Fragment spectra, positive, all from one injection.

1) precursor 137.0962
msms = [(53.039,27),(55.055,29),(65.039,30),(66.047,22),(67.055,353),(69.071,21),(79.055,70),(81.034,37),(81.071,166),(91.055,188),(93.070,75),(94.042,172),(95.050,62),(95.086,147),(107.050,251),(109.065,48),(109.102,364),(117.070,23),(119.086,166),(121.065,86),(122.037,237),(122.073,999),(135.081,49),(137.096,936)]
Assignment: C9H13O+; most likely C9H12O as [M+H]+. No structure assigned. Confidence 0.97.
Ranked candidates for C9H12O [M+H]+: 0.40 Mesitol, Cc1cc(C)c(O)c(C)c1; 0.20 2,4,4-trimethylcyclohexa-2,5-dien-1-one, CC1=CC(C)(C)C=CC1=O; 0.06 2,3,6-Trimethylphenol, Cc1ccc(C)c(O)c1C; 0.05 3,4,5-trimethylphenol, Cc1cc(O)cc(C)c1C; 0.04 2,3,5-trimethylphenol, Cc1cc(C)c(C)c(O)c1; 0.25 something else
Peak assignments: m/z 67.055 C5H7+ (loss of C4H6O); m/z 79.055 C6H7+ (loss of C3H6O); m/z 81.071 C6H9+ (loss of C3H4O); m/z 91.055 C7H7+ (loss of C2H6O); m/z 93.070 C7H9+ (loss of C2H4O); m/z 94.042 C6H6O+•; m/z 95.050 C6H7O+ (loss of C3H6); m/z 95.086 C7H11+ (loss of C2H2O); m/z 107.050 C7H7O+ (loss of C2H6); m/z 109.065 C7H9O+ (loss of C2H4); m/z 109.102 C8H13+ (loss of CO); m/z 119.086 C9H11+ (loss of H2O); m/z 121.065 C8H9O+ (loss of CH4); m/z 122.073 C8H10O+•; m/z 137.096 C9H13O+ (precursor)

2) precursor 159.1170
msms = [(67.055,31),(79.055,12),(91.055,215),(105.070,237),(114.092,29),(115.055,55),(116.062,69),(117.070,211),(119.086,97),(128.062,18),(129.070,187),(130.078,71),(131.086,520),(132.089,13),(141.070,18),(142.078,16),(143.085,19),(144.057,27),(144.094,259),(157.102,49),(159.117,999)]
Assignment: Ion formula C12H15+; adduct and structure open. Confidence 1.00.
Peak assignments: m/z 67.055 C5H7+ (loss of C7H8); m/z 91.055 C7H7+ (loss of C5H8); m/z 105.070 C8H9+ (loss of C4H6); m/z 115.055 C9H7+ (loss of C3H8); m/z 116.062 C9H8+•; m/z 117.070 C9H9+ (loss of C3H6); m/z 119.086 C9H11+ (loss of C3H4); m/z 129.070 C10H9+ (loss of C2H6); m/z 130.078 C10H10+•; m/z 131.086 C10H11+ (loss of C2H4); m/z 144.094 C11H12+•; m/z 159.117 C12H15+ (precursor)

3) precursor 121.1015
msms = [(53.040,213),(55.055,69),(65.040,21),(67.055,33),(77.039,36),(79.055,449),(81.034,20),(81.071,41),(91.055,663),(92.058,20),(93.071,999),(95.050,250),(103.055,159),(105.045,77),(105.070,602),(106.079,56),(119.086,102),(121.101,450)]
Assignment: Ion formula C9H13+; adduct and structure open. Confidence 1.00.
Ranked candidates for C9H14O [M+H-H2O]+: 0.06 cyclonona-2,6-dien-1-ol, OC1C=CCCC=CCC1; 0.03 nona-3,5,7-trien-2-ol, CC=CC=CC=CC(C)O; 0.91 something else
Peak assignments: m/z 53.040 C4H5+ (loss of C5H8); m/z 55.055 C4H7+ (loss of C5H6); m/z 79.055 C6H7+ (loss of C3H6); m/z 81.071 C6H9+ (loss of C3H4); m/z 91.055 C7H7+ (loss of C2H6); m/z 93.071 C7H9+ (loss of C2H4); m/z 105.070 C8H9+ (loss of CH4); m/z 121.101 C9H13+ (precursor)

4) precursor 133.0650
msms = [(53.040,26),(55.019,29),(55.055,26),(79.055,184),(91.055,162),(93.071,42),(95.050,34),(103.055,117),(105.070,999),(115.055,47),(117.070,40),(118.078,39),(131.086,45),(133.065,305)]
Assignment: Ion formula C9H9O+; adduct and structure open. Confidence 1.00.
Peak assignments: m/z 79.055 C6H7+ (loss of C3H2O); m/z 91.055 C7H7+ (loss of C2H2O); m/z 103.055 C8H7+ (loss of CH2O); m/z 105.070 C8H9+ (loss of CO); m/z 115.055 C9H7+ (loss of H2O); m/z 133.065 C9H9O+ (precursor)

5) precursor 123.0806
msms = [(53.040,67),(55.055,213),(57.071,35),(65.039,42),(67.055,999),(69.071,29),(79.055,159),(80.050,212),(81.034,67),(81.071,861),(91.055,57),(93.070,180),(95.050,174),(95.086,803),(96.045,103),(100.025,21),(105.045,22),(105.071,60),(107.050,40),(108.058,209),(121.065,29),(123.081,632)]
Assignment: C8H11O+; most likely C8H10O as [M+H]+. No structure assigned. Confidence 0.95.
Ranked candidates for C8H10O [M+H]+: 0.06 3,4-Xylenol, Cc1ccc(O)cc1C; 0.04 2-Methylbenzyl alcohol, Cc1ccccc1CO; 0.04 2,4-dimethylphenol, Cc1ccc(O)c(C)c1; 0.04 4-Ethylphenol, CCc1ccc(O)cc1; 0.04 2,6-Xylenol, Cc1cccc(C)c1O; 0.78 something else
Peak assignments: m/z 53.040 C4H5+ (loss of C4H6O); m/z 55.055 C4H7+ (loss of C4H4O); m/z 65.039 C5H5+ (loss of C3H6O); m/z 67.055 C5H7+ (loss of C3H4O); m/z 79.055 C6H7+ (loss of C2H4O); m/z 81.034 C5H5O+ (loss of C3H6); m/z 81.071 C6H9+ (loss of C2H2O); m/z 91.055 C7H7+ (loss of CH4O); m/z 93.070 C7H9+ (loss of CH2O); m/z 95.050 C6H7O+ (loss of C2H4); m/z 95.086 C7H11+ (loss of CO); m/z 105.071 C8H9+ (loss of H2O); m/z 107.050 C7H7O+ (loss of CH4); m/z 108.058 C7H8O+•; m/z 123.081 C8H11O+ (precursor)

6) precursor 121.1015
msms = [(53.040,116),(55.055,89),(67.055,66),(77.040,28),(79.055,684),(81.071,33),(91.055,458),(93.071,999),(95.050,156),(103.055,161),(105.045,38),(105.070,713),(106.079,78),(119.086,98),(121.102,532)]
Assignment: Ion formula C9H13+; adduct and structure open. Confidence 1.00.
Ranked candidates for C9H14O [M+H-H2O]+: 0.06 cyclonona-2,6-dien-1-ol, OC1C=CCCC=CCC1; 0.03 nona-3,5,7-trien-2-ol, CC=CC=CC=CC(C)O; 0.91 something else
Peak assignments: m/z 53.040 C4H5+ (loss of C5H8); m/z 55.055 C4H7+ (loss of C5H6); m/z 67.055 C5H7+ (loss of C4H6); m/z 79.055 C6H7+ (loss of C3H6); m/z 91.055 C7H7+ (loss of C2H6); m/z 93.071 C7H9+ (loss of C2H4); m/z 105.070 C8H9+ (loss of CH4); m/z 121.102 C9H13+ (precursor)

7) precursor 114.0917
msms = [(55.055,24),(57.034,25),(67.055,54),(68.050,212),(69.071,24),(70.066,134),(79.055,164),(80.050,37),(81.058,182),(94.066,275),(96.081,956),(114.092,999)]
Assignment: C6H12NO+; most likely C6H11NO as [M+H]+. No structure assigned. Confidence 0.97.
Ranked candidates for C6H11NO [M+H]+: 0.23 1-(prop-2-enylamino)propan-2-one, C=CCNCC(C)=O; 0.04 2-Acetylpyrrolidine, CC(=O)C1CCCN1; 0.73 something else
Peak assignments: m/z 67.055 C5H7+ (loss of CH5NO); m/z 68.050 C4H6N+ (loss of C2H6O); m/z 70.066 C4H8N+ (loss of C2H4O); m/z 79.055 C6H7+ (loss of H2O + NH3); m/z 96.081 C6H10N+ (loss of H2O); m/z 114.092 C6H12NO+ (precursor)

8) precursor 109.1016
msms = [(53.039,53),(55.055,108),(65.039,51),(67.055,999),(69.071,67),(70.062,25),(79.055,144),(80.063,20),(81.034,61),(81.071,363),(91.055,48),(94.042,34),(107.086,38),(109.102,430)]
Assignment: Ion formula C8H13+; adduct and structure open. Possibly formed in the source. Confidence 1.00.
Peak assignments: m/z 53.039 C4H5+ (loss of C4H8); m/z 55.055 C4H7+ (loss of C4H6); m/z 65.039 C5H5+ (loss of C3H8); m/z 67.055 C5H7+ (loss of C3H6); m/z 69.071 C5H9+ (loss of C3H4); m/z 79.055 C6H7+ (loss of C2H6); m/z 81.071 C6H9+ (loss of C2H4); m/z 109.102 C8H13+ (precursor)

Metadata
Instrument: Q Exactive Orbitrap
